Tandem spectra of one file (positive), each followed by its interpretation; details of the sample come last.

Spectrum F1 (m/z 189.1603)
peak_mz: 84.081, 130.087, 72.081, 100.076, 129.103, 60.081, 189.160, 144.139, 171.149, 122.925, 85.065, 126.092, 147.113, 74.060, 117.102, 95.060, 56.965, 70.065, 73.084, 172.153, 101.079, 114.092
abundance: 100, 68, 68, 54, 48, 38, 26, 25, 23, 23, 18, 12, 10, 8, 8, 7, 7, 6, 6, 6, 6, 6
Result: Composition C9H21N2O2+; not identified further. (p = 1.00). Retention 0.2 min.
Peaks: m/z 60.081 C3H10N+ (loss of C6H11NO2); m/z 70.065 C4H8N+ (loss of C5H13NO2); m/z 72.081 C4H10N+ (loss of C5H11NO2); m/z 74.060 C3H8NO+ (loss of C6H13NO); m/z 84.081 C5H10N+ (loss of C4H11NO2); m/z 85.065 C5H9O+ (loss of C4H12N2O); m/z 95.060 C5H7N2+ (loss of C4H14O2); m/z 100.076 C5H10NO+ (loss of C4H11NO); m/z 114.092 C6H12NO+ (loss of C3H9NO); m/z 117.102 C5H13N2O+ (loss of C4H8O); m/z 126.092 C7H12NO+ (loss of C2H9NO); m/z 129.103 C6H13N2O+ (loss of C3H8O); m/z 130.087 C6H12NO2+ (loss of C3H9N); m/z 144.139 C8H18NO+ (loss of CH3NO); m/z 147.113 C6H15N2O2+ (loss of C3H6); m/z 171.149 C9H19N2O+ (loss of H2O); m/z 189.160 C9H21N2O2+ precursor

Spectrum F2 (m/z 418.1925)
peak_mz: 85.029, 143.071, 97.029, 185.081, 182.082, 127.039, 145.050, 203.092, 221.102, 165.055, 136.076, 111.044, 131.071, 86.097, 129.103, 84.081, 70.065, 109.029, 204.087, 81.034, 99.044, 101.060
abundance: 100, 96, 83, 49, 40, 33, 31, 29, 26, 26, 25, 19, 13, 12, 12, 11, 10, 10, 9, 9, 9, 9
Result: Composition C15H32NO12+; not identified further. (p = 0.99). Retention 0.3 min.
Peaks: m/z 81.034 C5H5O+; m/z 85.029 C4H5O2+; m/z 97.029 C5H5O2+; m/z 99.044 C5H7O2+; m/z 101.060 C5H9O2+; m/z 109.029 C6H5O2+; m/z 111.044 C6H7O2+; m/z 127.039 C6H7O3+; m/z 131.071 C6H11O3+; m/z 143.071 C7H11O3+; m/z 145.050 C6H9O4+; m/z 165.055 C9H9O3+; m/z 182.082 C9H12NO3+; m/z 185.081 C9H13O4+; m/z 203.092 C9H15O5+; m/z 204.087 C8H14NO5+; m/z 221.102 C9H17O6+ (loss of C6H15NO6)

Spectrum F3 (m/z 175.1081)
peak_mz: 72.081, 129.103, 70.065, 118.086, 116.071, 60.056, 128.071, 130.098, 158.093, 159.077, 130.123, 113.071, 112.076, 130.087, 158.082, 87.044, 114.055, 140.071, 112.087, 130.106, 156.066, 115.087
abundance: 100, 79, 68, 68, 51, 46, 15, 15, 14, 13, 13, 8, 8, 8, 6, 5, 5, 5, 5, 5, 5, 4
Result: Ion C7H15N2O3+, likely [M+H]+ of C7H14N2O3; structure open. Class: Carboxylic acids and derivatives. (p = 0.97). Retention 0.4 min.
Candidates for C7H14N2O3 [M+H]+, with the chance of each: Gly-Val, CC(C)C(NC(=O)CN)C(=O)O, p=0.49; none of these, p=0.51
Peaks: m/z 70.065 C4H8N+ (loss of C3H7NO3); m/z 72.081 C4H10N+ (loss of C3H5NO3); m/z 87.044 C4H7O2+ (loss of C3H8N2O); m/z 112.076 C6H10NO+ (loss of CH5NO2); m/z 113.071 C5H9N2O+ (loss of C2H6O2); m/z 114.055 C5H8NO2+ (loss of C2H7NO); m/z 115.087 C5H11N2O+ (loss of C2H4O2); m/z 116.071 C5H10NO2+ (loss of C2H5NO); m/z 118.086 C5H12NO2+ (loss of C2H3NO); m/z 128.071 C6H10NO2+ (loss of CH5NO); m/z 129.103 C6H13N2O+ (loss of CH2O2); m/z 130.087 C6H12NO2+ (loss of CH3NO); m/z 140.071 C7H10NO2+ (loss of H2O + NH3); m/z 158.082 C7H12NO3+ (loss of NH3); m/z 159.077 C6H11N2O3+ (loss of CH4)

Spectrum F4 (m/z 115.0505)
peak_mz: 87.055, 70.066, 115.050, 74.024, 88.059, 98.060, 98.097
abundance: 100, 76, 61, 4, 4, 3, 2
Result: Ion C4H7N2O2+, likely [M+H]+ of C4H6N2O2; structure open. (p = 0.92). Retention 0.4 min.
Candidates for C4H6N2O2 [M+H]+, with the chance of each: Dioxy-creatinine, CN1CC(O)=NC1=O, p=0.21; 3-amino-1H-pyrrole-2,5-diol, Nc1cc(O)[nH]c1O, p=0.08; 4-methyl-4H-imidazole-2,5-diol, CC1NC(=O)NC1=O, p=0.04; 2,5-Diketopiperazine, OC1=NCC(O)=NC1, p=0.03; 2-amino-5-methyl-1,3-oxazol-4-ol, Cc1oc(N)nc1O, p=0.03; none of these, p=0.61
Peaks: m/z 87.055 C3H7N2O+ (loss of CO); m/z 115.050 C4H7N2O2+ precursor

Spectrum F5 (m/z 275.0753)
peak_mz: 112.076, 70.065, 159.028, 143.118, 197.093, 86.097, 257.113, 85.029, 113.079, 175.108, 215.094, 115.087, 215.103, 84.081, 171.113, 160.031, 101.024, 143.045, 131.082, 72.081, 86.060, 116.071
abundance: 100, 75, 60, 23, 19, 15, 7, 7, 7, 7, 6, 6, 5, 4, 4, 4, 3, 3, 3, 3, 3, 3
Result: Ion C10H12N4NaO4+, likely [M+Na]+ of C10H12N4O4; structure open. (p = 0.91). Retention 0.4 min.
Candidates for C10H12N4O4 [M+Na]+, with the chance of each: Deoxyinosine, O=c1[nH]cnc2c1ncn2C1CC(O)C(CO)O1, p=0.27; none of these, p=0.73
Peaks: m/z 70.065 C4H8N+; m/z 84.081 C5H10N+ (loss of C5H2N3NaO4); m/z 85.029 C4H5O2+ (loss of C6H7N4NaO2); m/z 112.076 C6H10NO+ (loss of C4H2N3NaO3); m/z 159.028 C5H4N4NaO+ (loss of C5H8O3)

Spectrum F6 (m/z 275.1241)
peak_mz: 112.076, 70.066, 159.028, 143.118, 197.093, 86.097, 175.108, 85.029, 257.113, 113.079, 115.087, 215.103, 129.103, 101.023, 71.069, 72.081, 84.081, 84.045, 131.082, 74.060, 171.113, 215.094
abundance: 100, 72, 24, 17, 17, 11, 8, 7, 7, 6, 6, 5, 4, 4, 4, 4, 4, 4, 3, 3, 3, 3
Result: Ion C11H19N2O6+, likely [M+H]+ of C11H18N2O6; structure open. Class: Carboxylic acids and derivatives. (p = 0.95). Retention 0.4 min.
Candidates for C11H18N2O6 [M+H]+, with the chance of each: CC(=O)NCCCC(NC(=O)CCC(=O)O)C(=O)O (in silico), p=0.11; CC(=O)NC(CCCNC(=O)CCC(=O)O)C(=O)O (in silico), p=0.06; none of these, p=0.83
Peaks: m/z 70.066 C4H8N+; m/z 85.029 C4H5O2+ (loss of C7H14N2O4); m/z 86.097 C5H12N+ (loss of C6H7NO6); m/z 112.076 C6H10NO+ (loss of C5H9NO5); m/z 115.087 C5H11N2O+ (loss of C6H8O5); m/z 129.103 C6H13N2O+ (loss of C5H6O5); m/z 143.118 C7H15N2O+ (loss of C4H4O5); m/z 175.108 C7H15N2O3+ (loss of C4H4O3); m/z 197.093 C9H13N2O3+ (loss of C2H6O3); m/z 215.103 C9H15N2O4+ (loss of C2H4O2); m/z 257.113 C11H17N2O5+ (loss of H2O)

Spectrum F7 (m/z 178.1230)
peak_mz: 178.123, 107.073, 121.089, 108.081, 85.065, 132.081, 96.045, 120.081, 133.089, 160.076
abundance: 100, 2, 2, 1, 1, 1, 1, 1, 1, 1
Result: Composition C11H16NO+; not identified further. (p = 0.98). Retention 0.4 min.
Peaks: m/z 85.065 C5H9O+ (loss of C6H7N); m/z 96.045 C5H6NO+ (loss of C6H10); m/z 107.073 C7H9N+•; m/z 108.081 C7H10N+ (loss of C4H6O); m/z 120.081 C8H10N+ (loss of C3H6O); m/z 121.089 C8H11N+•; m/z 132.081 C9H10N+ (loss of C2H6O); m/z 133.089 C9H11N+•; m/z 178.123 C11H16NO+ precursor

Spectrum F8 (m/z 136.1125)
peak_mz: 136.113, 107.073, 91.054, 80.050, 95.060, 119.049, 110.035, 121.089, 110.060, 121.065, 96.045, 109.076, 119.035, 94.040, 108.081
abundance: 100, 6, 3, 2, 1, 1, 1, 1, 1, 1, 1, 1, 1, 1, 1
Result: Composition C9H14N+; not identified further. (p = 1.00). Retention 0.5 min.
Peaks: m/z 80.050 C5H6N+ (loss of C4H8); m/z 91.054 C7H7+ (loss of C2H7N); m/z 107.073 C7H9N+•; m/z 108.081 C7H10N+ (loss of C2H4); m/z 121.089 C8H11N+•; m/z 136.113 C9H14N+ precursor

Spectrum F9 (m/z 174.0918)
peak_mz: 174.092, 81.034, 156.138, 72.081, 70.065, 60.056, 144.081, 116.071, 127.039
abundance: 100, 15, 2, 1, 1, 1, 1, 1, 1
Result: Composition C11H12NO+; not identified further. (p = 0.93). Retention 0.6 min.
Peaks: m/z 70.065 C4H8N+ (loss of C7H4O); m/z 81.034 C5H5O+ (loss of C6H7N); m/z 144.081 C10H10N+ (loss of CH2O); m/z 174.092 C11H12NO+ precursor

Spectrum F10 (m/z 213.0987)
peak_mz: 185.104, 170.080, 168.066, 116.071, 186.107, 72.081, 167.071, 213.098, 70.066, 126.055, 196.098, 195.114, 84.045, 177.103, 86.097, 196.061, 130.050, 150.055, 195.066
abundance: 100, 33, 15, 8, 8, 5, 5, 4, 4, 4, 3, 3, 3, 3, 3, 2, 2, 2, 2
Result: Ion C8H13N4O3+, likely [M+H]+ of C8H12N4O3; structure open. (p = 0.90). Retention 0.7 min.
Candidates for C8H12N4O3 [M+H]+, with the chance of each: CN(C=O)c1c(N)n(C)c(=O)n(C)c1=O, p=0.48; none of these, p=0.52
Peaks: m/z 72.081 C4H10N+ (loss of C4H3N3O3); m/z 116.071 C5H10NO2+ (loss of C3H3N3O); m/z 170.080 C6H10N4O2+•; m/z 185.104 C7H13N4O2+ (loss of CO); m/z 213.098 C8H13N4O3+ precursor

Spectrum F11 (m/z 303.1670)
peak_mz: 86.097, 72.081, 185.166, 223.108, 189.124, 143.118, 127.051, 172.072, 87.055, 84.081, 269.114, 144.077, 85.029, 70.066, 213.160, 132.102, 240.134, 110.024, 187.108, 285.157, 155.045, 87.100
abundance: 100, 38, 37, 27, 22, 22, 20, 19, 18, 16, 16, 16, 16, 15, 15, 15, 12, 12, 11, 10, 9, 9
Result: Ion C12H23N4O5+, likely [M+H]+ of C12H22N4O5; structure open. (p = 0.96). Retention 0.7 min.
Peaks: m/z 70.066 C4H8N+; m/z 72.081 C4H10N+; m/z 84.081 C5H10N+; m/z 85.029 C4H5O2+; m/z 86.097 C5H12N+; m/z 87.055 C3H7N2O+; m/z 110.024 C5H4NO2+ (loss of C7H19N3O3); m/z 127.051 C5H7N2O2+ (loss of C7H16N2O3); m/z 132.102 C6H14NO2+ (loss of C6H9N3O3); m/z 143.118 C7H15N2O+ (loss of C5H8N2O4); m/z 144.077 C5H10N3O2+ (loss of C7H13NO3); m/z 155.045 C6H7N2O3+ (loss of C6H16N2O2); m/z 172.072 C6H10N3O3+ (loss of C6H13NO2); m/z 185.166 C10H21N2O+ (loss of C2H2N2O4); m/z 187.108 C8H15N2O3+ (loss of C4H8N2O2); m/z 189.124 C8H17N2O3+ (loss of C4H6N2O2); m/z 213.160 C11H21N2O2+ (loss of CH2N2O3); m/z 223.108 C11H15N2O3+ (loss of CH8N2O2); m/z 240.134 C11H18N3O3+ (loss of CH5NO2); m/z 285.157 C12H21N4O4+ (loss of H2O)

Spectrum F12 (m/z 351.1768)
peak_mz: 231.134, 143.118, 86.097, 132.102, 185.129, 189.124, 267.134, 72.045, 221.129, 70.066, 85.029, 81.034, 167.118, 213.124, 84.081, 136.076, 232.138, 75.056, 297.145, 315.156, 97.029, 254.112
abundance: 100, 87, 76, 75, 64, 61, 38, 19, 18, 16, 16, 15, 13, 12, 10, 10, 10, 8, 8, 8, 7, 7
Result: Ion C14H27N2O8+, likely [M+H]+ of C14H26N2O8; structure open. Class: Carboxylic acids and derivatives. (p = 0.98). Retention 0.7 min.
Peaks: m/z 70.066 C4H8N+; m/z 72.045 C3H6NO+; m/z 75.056 C2H7N2O+; m/z 81.034 C5H5O+; m/z 84.081 C5H10N+; m/z 85.029 C4H5O2+; m/z 86.097 C5H12N+; m/z 97.029 C5H5O2+; m/z 132.102 C6H14NO2+; m/z 136.076 C8H10NO+; m/z 143.118 C7H15N2O+; m/z 167.118 C9H15N2O+ (loss of C5H12O7); m/z 185.129 C9H17N2O2+ (loss of C5H10O6); m/z 189.124 C8H17N2O3+ (loss of C6H10O5); m/z 213.124 C10H17N2O3+ (loss of C4H10O5); m/z 221.129 C12H17N2O2+ (loss of C2H10O6); m/z 231.134 C10H19N2O4+ (loss of C4H8O4); m/z 267.134 C13H19N2O4+ (loss of CH8O4); m/z 297.145 C14H21N2O5+ (loss of 3 H2O); m/z 315.156 C14H23N2O6+ (loss of 2 H2O)

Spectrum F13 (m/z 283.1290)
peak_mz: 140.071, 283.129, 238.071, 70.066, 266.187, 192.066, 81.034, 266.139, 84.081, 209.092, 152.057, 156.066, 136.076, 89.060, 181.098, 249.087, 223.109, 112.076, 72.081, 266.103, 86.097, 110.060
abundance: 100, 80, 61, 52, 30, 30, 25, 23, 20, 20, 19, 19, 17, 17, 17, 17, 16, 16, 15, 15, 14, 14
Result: Composition C13H19N2O5+; not identified further. (p = 0.90). Retention 0.8 min.
Peaks: m/z 70.066 C4H8N+; m/z 72.081 C4H10N+; m/z 81.034 C5H5O+; m/z 84.081 C5H10N+ (loss of C8H9NO5); m/z 86.097 C5H12N+ (loss of C8H7NO5); m/z 89.060 C4H9O2+ (loss of C9H10N2O3); m/z 110.060 C6H8NO+ (loss of C7H11NO4); m/z 112.076 C6H10NO+ (loss of C7H9NO4); m/z 136.076 C8H10NO+ (loss of C5H9NO4); m/z 140.071 C7H10NO2+ (loss of C6H9NO3); m/z 156.066 C7H10NO3+ (loss of C6H9NO2); m/z 181.098 C9H13N2O2+ (loss of C4H6O3); m/z 192.066 C10H10NO3+ (loss of C3H9NO2); m/z 209.092 C10H13N2O3+ (loss of C3H6O2); m/z 223.109 C11H15N2O3+ (loss of C2H4O2); m/z 238.071 C11H12NO5+ (loss of C2H7N); m/z 249.087 C12H13N2O4+ (loss of CH6O); m/z 266.103 C13H16NO5+ (loss of NH3); m/z 283.129 C13H19N2O5+ precursor

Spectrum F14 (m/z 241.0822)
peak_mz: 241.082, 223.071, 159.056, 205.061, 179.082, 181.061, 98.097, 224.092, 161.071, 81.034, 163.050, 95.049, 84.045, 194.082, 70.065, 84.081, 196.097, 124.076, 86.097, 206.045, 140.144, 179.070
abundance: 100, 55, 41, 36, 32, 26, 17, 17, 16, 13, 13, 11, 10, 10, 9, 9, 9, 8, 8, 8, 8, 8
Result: Ion C10H13N2O5+, likely [M+H]+ of C10H12N2O5; structure open. (p = 0.82). Retention 0.8 min.
Candidates for C10H12N2O5 [M+H]+, with the chance of each: O=C(O)CCc1cnc(C(O)CC(=O)O)cn1 (in silico), p=0.08; Cc1cn2c(nc1=O)OC1C(O)C(CO)OC12, p=0.06; none of these, p=0.86
Peaks: m/z 70.065 C4H8N+ (loss of C6H5NO5); m/z 81.034 C5H5O+ (loss of C5H8N2O4); m/z 84.045 C4H6NO+ (loss of C6H7NO4); m/z 84.081 C5H10N+ (loss of C5H3NO5); m/z 95.049 C6H7O+ (loss of C4H6N2O4); m/z 124.076 C7H10NO+ (loss of C3H3NO4); m/z 159.056 C9H7N2O+ (loss of CH6O4); m/z 161.071 C9H9N2O+ (loss of CH4O4); m/z 163.050 C8H7N2O2+ (loss of C2H6O3); m/z 179.082 C9H11N2O2+ (loss of CH2O3); m/z 181.061 C8H9N2O3+ (loss of C2H4O2); m/z 205.061 C10H9N2O3+ (loss of 2 H2O); m/z 206.045 C10H8NO4+ (loss of H2O + NH3); m/z 223.071 C10H11N2O4+ (loss of H2O); m/z 241.082 C10H13N2O5+ precursor

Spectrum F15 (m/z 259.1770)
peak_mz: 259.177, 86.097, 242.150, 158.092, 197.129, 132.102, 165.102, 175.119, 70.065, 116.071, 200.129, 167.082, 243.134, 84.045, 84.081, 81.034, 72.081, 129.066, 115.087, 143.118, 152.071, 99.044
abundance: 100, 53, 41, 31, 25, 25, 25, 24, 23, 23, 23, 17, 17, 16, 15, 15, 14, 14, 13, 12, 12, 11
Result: Ion C11H23N4O3+, likely [M+H]+ of C11H22N4O3; structure open. Class: Carboxylic acids and derivatives. (p = 0.91). Retention 0.8 min.
Peaks: m/z 70.065 C4H8N+ (loss of C7H15N3O3); m/z 72.081 C4H10N+ (loss of C7H13N3O3); m/z 81.034 C5H5O+ (loss of C6H18N4O2); m/z 84.045 C4H6NO+ (loss of C7H17N3O2); m/z 84.081 C5H10N+ (loss of C6H13N3O3); m/z 86.097 C5H12N+ (loss of C6H11N3O3); m/z 99.044 C5H7O2+ (loss of C6H16N4O); m/z 115.087 C5H11N2O+ (loss of C6H12N2O2); m/z 116.071 C5H10NO2+ (loss of C6H13N3O); m/z 129.066 C5H9N2O2+ (loss of C6H14N2O); m/z 132.102 C6H14NO2+ (loss of C5H9N3O); m/z 143.118 C7H15N2O+ (loss of C4H8N2O2); m/z 152.071 C8H10NO2+ (loss of C3H13N3O); m/z 158.092 C6H12N3O2+ (loss of C5H11NO); m/z 165.102 C9H13N2O+ (loss of C2H10N2O2); m/z 167.082 C8H11N2O2+ (loss of C3H12N2O); m/z 175.119 C6H15N4O2+ (loss of C5H8O); m/z 197.129 C10H17N2O2+ (loss of CH6N2O); m/z 200.129 C10H18NO3+ (loss of CH5N3); m/z 242.150 C11H20N3O3+ (loss of NH3); m/z 259.177 C11H23N4O3+ precursor

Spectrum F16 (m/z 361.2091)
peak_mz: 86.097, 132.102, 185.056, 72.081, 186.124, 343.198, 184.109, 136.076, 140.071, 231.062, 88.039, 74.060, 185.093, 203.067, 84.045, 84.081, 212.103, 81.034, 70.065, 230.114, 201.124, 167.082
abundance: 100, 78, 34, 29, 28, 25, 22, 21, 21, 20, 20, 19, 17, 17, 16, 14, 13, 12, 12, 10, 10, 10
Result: Ion C15H29N4O6+, likely [M+H]+ of C15H28N4O6; structure open. (p = 0.98). Retention 0.9 min.
Peaks: m/z 70.065 C4H8N+; m/z 72.081 C4H10N+; m/z 74.060 C3H8NO+; m/z 81.034 C5H5O+; m/z 84.045 C4H6NO+; m/z 84.081 C5H10N+; m/z 86.097 C5H12N+; m/z 88.039 C3H6NO2+; m/z 132.102 C6H14NO2+; m/z 136.076 C8H10NO+; m/z 140.071 C7H10NO2+; m/z 167.082 C8H11N2O2+ (loss of C7H18N2O4); m/z 184.109 C8H14N3O2+ (loss of C7H15NO4); m/z 185.056 C7H9N2O4+ (loss of C8H20N2O2); m/z 185.093 C8H13N2O3+ (loss of C7H16N2O3); m/z 186.124 C8H16N3O2+ (loss of C7H13NO4); m/z 201.124 C9H17N2O3+ (loss of C6H12N2O3); m/z 203.067 C7H11N2O5+ (loss of C8H18N2O); m/z 212.103 C9H14N3O3+ (loss of C6H15NO3); m/z 230.114 C9H16N3O4+ (loss of C6H13NO2); m/z 231.062 C8H11N2O6+ (loss of C7H18N2); m/z 343.198 C15H27N4O5+ (loss of H2O)

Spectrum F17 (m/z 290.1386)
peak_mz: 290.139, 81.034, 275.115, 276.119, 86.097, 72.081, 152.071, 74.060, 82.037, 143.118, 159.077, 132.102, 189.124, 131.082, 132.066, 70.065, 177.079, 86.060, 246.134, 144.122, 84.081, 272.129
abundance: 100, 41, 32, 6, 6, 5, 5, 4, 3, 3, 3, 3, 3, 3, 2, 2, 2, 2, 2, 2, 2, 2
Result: Tentative composition C16H20NO4+. (p = 0.81). Retention 0.9 min.
Peaks: m/z 70.065 C4H8N+; m/z 72.081 C4H10N+; m/z 74.060 C3H8NO+; m/z 81.034 C5H5O+; m/z 86.060 C4H8NO+; m/z 86.097 C5H12N+; m/z 132.066 C5H10NO3+ (loss of C11H10O); m/z 132.102 C6H14NO2+ (loss of C10H6O2); m/z 152.071 C8H10NO2+ (loss of C8H10O2); m/z 275.115 C15H17NO4+•; m/z 290.139 C16H20NO4+ precursor

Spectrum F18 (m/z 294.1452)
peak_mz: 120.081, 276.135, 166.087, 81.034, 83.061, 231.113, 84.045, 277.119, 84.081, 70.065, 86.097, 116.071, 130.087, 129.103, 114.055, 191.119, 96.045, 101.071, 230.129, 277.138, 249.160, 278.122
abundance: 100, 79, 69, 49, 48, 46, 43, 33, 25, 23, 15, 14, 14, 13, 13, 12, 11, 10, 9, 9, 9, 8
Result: Composition C14H20N3O4+; not identified further. Class: Carboxylic acids and derivatives. (p = 1.00). Retention 0.9 min.
Peaks: m/z 70.065 C4H8N+; m/z 81.034 C5H5O+; m/z 83.061 C4H7N2+; m/z 84.045 C4H6NO+; m/z 84.081 C5H10N+; m/z 86.097 C5H12N+; m/z 96.045 C5H6NO+ (loss of C9H14N2O3); m/z 101.071 C4H9N2O+ (loss of C10H11NO3); m/z 114.055 C5H8NO2+ (loss of C9H12N2O2); m/z 116.071 C5H10NO2+ (loss of C9H10N2O2); m/z 120.081 C8H10N+ (loss of C6H10N2O4); m/z 129.103 C6H13N2O+ (loss of C8H7NO3); m/z 130.087 C6H12NO2+ (loss of C8H8N2O2); m/z 166.087 C9H12NO2+ (loss of C5H8N2O2); m/z 191.119 C11H15N2O+ (loss of C3H5NO3); m/z 230.129 C13H16N3O+ (loss of CH2O2 + H2O); m/z 231.113 C13H15N2O2+ (loss of CH5NO2); m/z 276.135 C14H18N3O3+ (loss of H2O); m/z 277.119 C14H17N2O4+ (loss of NH3)

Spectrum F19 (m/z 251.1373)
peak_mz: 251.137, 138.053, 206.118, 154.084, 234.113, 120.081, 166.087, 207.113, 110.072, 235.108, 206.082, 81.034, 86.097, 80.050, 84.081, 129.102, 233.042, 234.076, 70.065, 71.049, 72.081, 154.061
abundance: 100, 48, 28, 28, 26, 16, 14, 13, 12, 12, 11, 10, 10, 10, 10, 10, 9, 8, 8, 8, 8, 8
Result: Ion C11H20N2NaO3+, likely [M+Na]+ of C11H20N2O3; structure open. Class: Carboxylic acids and derivatives. Another ion of the same compound would help confirm this. (p = 0.91). Retention 0.9 min.
Peaks: m/z 70.065 C4H8N+ (loss of C7H12NNaO3); m/z 71.049 C4H7O+ (loss of C7H13N2NaO2); m/z 72.081 C4H10N+ (loss of C7H10NNaO3); m/z 80.050 C5H6N+ (loss of C6H14NNaO3); m/z 81.034 C5H5O+ (loss of C6H15N2NaO2); m/z 84.081 C5H10N+ (loss of C6H10NNaO3); m/z 86.097 C5H12N+ (loss of C6H8NNaO3); m/z 120.081 C8H10N+ (loss of C3H10NNaO3); m/z 129.102 C6H13N2O+ (loss of C5H7NaO2); m/z 138.053 C5H9NNaO2+ (loss of C6H11NO); m/z 154.084 C6H13NNaO2+ (loss of C5H7NO); m/z 166.087 C9H12NO2+ (loss of C2H8NNaO); m/z 251.137 C11H20N2NaO3+ precursor

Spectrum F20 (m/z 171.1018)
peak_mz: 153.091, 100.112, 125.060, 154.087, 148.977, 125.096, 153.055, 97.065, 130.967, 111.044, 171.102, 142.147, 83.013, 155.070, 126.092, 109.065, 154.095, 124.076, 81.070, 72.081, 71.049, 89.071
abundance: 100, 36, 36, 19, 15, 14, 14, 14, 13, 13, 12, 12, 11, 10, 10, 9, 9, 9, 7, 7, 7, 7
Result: Ion C9H15O3+, likely [M+H]+ of C9H14O3; structure open. (p = 0.95). Retention 1.0 min.
Peaks: m/z 71.049 C4H7O+ (loss of C5H8O2); m/z 81.070 C6H9+ (loss of C3H6O3); m/z 83.013 C4H3O2+ (loss of C5H12O); m/z 97.065 C6H9O+ (loss of C3H6O2); m/z 109.065 C7H9O+ (loss of C2H6O2); m/z 111.044 C6H7O2+ (loss of C3H8O); m/z 125.060 C7H9O2+ (loss of C2H6O); m/z 125.096 C8H13O+ (loss of CH2O2); m/z 153.091 C9H13O2+ (loss of H2O); m/z 155.070 C8H11O3+ (loss of CH4); m/z 171.102 C9H15O3+ precursor

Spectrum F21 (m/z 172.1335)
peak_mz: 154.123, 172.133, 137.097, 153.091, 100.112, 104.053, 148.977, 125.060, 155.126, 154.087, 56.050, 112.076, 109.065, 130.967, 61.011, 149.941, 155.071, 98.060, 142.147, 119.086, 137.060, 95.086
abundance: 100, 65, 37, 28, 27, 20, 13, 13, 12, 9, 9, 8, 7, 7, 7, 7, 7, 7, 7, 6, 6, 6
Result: Composition C9H18NO2+; not identified further. (p = 1.00). Retention 1.1 min.
Peaks: m/z 95.086 C7H11+ (loss of C2H7NO2); m/z 109.065 C7H9O+ (loss of C2H9NO); m/z 119.086 C9H11+ (loss of 2 H2O + NH3); m/z 137.097 C9H13O+ (loss of H2O + NH3); m/z 154.123 C9H16NO+ (loss of H2O); m/z 172.133 C9H18NO2+ precursor

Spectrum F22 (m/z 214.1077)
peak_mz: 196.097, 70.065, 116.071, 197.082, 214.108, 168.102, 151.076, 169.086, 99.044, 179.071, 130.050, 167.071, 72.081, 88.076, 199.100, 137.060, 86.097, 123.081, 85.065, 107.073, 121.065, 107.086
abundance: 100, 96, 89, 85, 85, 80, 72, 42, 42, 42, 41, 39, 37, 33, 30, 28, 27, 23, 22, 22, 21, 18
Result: Composition C10H16NO4+; not identified further. (p = 1.00). Retention 1.2 min.
Peaks: m/z 70.065 C4H8N+ (loss of C6H8O4); m/z 72.081 C4H10N+ (loss of C6H6O4); m/z 85.065 C5H9O+ (loss of C5H7NO3); m/z 86.097 C5H12N+ (loss of C5H4O4); m/z 88.076 C4H10NO+ (loss of C6H6O3); m/z 99.044 C5H7O2+ (loss of C5H9NO2); m/z 107.073 C7H9N+•; m/z 107.086 C8H11+ (loss of C2H5NO4); m/z 116.071 C5H10NO2+ (loss of C5H6O2); m/z 121.065 C8H9O+ (loss of C2H7NO3); m/z 123.081 C8H11O+ (loss of C2H5NO3); m/z 130.050 C5H8NO3+ (loss of C5H8O); m/z 137.060 C8H9O2+ (loss of C2H7NO2); m/z 151.076 C9H11O2+ (loss of CH5NO2); m/z 167.071 C9H11O3+ (loss of CH5NO); m/z 168.102 C9H14NO2+ (loss of CH2O2); m/z 169.086 C9H13O3+ (loss of CH3NO); m/z 179.071 C10H11O3+ (loss of H2O + NH3); m/z 196.097 C10H14NO3+ (loss of H2O); m/z 197.082 C10H13O4+ (loss of NH3); m/z 214.108 C10H16NO4+ precursor

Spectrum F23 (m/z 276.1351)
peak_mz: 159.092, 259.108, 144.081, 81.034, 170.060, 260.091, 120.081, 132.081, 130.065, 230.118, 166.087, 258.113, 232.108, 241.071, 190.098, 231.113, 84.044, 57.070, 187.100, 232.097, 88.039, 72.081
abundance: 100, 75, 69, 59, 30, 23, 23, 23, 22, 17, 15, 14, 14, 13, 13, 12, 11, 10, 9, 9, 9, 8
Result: Ion C14H18N3O3+, likely [M+H]+ of C14H17N3O3; structure open. Class: Carboxylic acids and derivatives. (p = 0.93). Retention 1.2 min.
Candidates for C14H17N3O3 [M+H]+, with the chance of each: tryptophylalanine, CC(NC(=O)C(N)Cc1c[nH]c2ccccc12)C(=O)O, p=0.58; Alanyl-tryptophan, CC(N)C(=O)NC(Cc1c[nH]c2ccccc12)C(=O)O, p=0.04; none of these, p=0.38
Peaks: m/z 57.070 C4H9+; m/z 72.081 C4H10N+; m/z 81.034 C5H5O+ (loss of C9H13N3O2); m/z 84.044 C4H6NO+ (loss of C10H12N2O2); m/z 88.039 C3H6NO2+ (loss of C11H12N2O); m/z 120.081 C8H10N+ (loss of C6H8N2O3); m/z 130.065 C9H8N+ (loss of C5H10N2O3); m/z 132.081 C9H10N+ (loss of C5H8N2O3); m/z 144.081 C10H10N+ (loss of C4H8N2O3); m/z 159.092 C10H11N2+ (loss of C4H7NO3); m/z 166.087 C9H12NO2+ (loss of C5H6N2O); m/z 170.060 C11H8NO+ (loss of C3H10N2O2); m/z 190.098 C10H12N3O+ (loss of C4H6O2); m/z 231.113 C13H15N2O2+ (loss of CH3NO); m/z 232.097 C13H14NO3+ (loss of CH4N2); m/z 232.108 C12H14N3O2+ (loss of C2H4O); m/z 259.108 C14H15N2O3+ (loss of NH3)

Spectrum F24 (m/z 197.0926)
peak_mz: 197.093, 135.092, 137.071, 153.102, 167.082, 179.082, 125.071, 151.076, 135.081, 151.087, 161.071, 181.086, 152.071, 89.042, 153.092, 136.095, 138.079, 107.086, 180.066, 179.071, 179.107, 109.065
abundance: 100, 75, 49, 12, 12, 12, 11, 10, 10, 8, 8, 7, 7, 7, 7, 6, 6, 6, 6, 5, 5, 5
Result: Composition C9H13N2O3+; not identified further. (p = 0.97). Retention 1.4 min.
Peaks: m/z 107.086 C8H11+ (loss of CH2N2O3); m/z 109.065 C7H9O+ (loss of C2H4N2O2); m/z 125.071 C6H9N2O+ (loss of C3H4O2); m/z 135.092 C8H11N2+ (loss of CH2O3); m/z 137.071 C7H9N2O+ (loss of C2H4O2); m/z 151.087 C8H11N2O+ (loss of CH2O2); m/z 152.071 C8H10NO2+ (loss of CH3NO); m/z 153.102 C8H13N2O+ (loss of CO2); m/z 161.071 C9H9N2O+ (loss of 2 H2O); m/z 167.082 C8H11N2O2+ (loss of CH2O); m/z 179.082 C9H11N2O2+ (loss of H2O); m/z 180.066 C9H10NO3+ (loss of NH3); m/z 197.093 C9H13N2O3+ precursor

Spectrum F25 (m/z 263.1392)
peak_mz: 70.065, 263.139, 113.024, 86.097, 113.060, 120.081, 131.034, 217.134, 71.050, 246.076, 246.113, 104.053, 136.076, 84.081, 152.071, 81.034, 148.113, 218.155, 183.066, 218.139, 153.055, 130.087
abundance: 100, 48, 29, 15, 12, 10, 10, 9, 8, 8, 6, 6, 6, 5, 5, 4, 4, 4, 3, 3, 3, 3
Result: Composition C14H19N2O3+; not identified further. Class: Carboxylic acids and derivatives. (p = 0.99). Retention 1.4 min.
Peaks: m/z 70.065 C4H8N+ (loss of C10H11NO3); m/z 71.050 C4H7O+ (loss of C10H12N2O2); m/z 81.034 C5H5O+ (loss of C9H14N2O2); m/z 84.081 C5H10N+ (loss of C9H9NO3); m/z 86.097 C5H12N+ (loss of C9H7NO3); m/z 113.024 C5H5O3+ (loss of C9H14N2); m/z 113.060 C6H9O2+ (loss of C8H10N2O); m/z 120.081 C8H10N+ (loss of C6H9NO3); m/z 136.076 C8H10NO+ (loss of C6H9NO2); m/z 148.113 C10H14N+ (loss of C4H5NO3); m/z 152.071 C8H10NO2+ (loss of C6H9NO); m/z 217.134 C13H17N2O+ (loss of CH2O2); m/z 246.113 C14H16NO3+ (loss of NH3); m/z 263.139 C14H19N2O3+ precursor

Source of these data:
Sample origin: Homo sapiens
Acquired on: Q Exactive
Preparation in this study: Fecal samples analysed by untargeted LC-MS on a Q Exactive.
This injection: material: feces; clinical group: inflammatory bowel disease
Study: IBD Stool Samples Metabolomics
